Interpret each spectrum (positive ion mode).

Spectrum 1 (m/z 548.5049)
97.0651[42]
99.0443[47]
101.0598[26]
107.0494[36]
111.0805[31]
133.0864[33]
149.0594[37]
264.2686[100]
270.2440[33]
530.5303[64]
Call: Level 3: Cer 18:1;O2/17:2 | C35H65NO3 | [M+H]+. Double-bond positions are not determined. It comes off at 23.4 min.
Assigned peaks: 97.0651 C6H9O+; 99.0443 C5H7O2+; 101.0598 C5H9O2+; 107.0494 C7H7O+; 111.0805 C7H11O+; 149.0594 C9H9O2+; 264.2686 C18H34N+; 270.2440 C16H32NO2+

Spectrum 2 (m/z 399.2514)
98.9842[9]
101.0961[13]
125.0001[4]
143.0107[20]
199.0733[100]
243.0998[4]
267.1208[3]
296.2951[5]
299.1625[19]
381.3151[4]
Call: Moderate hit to Tri(butoxyethyl)phosphate, CCCCOCCOP(=O)(OCCOCCCC)OCCOCCCC; C18H39O7P as [M+H]+. The formula is firmer than the structure. It comes off at 23.5 min.
Assigned peaks: 98.9842 H4O4P+; 101.0961 C6H13O+; 125.0001 C2H6O4P+; 143.0107 C2H8O5P+; 199.0733 C6H16O5P+; 243.0998 C8H20O6P+; 299.1625 C12H28O6P+

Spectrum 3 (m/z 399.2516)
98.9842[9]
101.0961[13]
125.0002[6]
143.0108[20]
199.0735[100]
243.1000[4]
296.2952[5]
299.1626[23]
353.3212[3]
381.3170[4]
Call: C18H39O7P, [M+H]+: Tri(butoxyethyl)phosphate or an isomer (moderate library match). CCCCOCCOP(=O)(OCCOCCCC)OCCOCCCC. Class: Organic acids and derivatives > Organic phosphoric acids and derivatives. It comes off at 23.4 min.
Assigned peaks: 98.9842 H4O4P+; 101.0961 C6H13O+; 125.0002 C2H6O4P+; 143.0108 C2H8O5P+; 199.0735 C6H16O5P+; 243.1000 C8H20O6P+; 299.1626 C12H28O6P+

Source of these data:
MS platform: LTQ Velos ETD
Study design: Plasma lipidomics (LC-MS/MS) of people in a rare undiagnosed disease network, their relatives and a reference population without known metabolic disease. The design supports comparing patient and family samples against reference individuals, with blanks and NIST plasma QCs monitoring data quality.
Method: LC-MS/MS lipidomics positive mode
Run type: blank
Study: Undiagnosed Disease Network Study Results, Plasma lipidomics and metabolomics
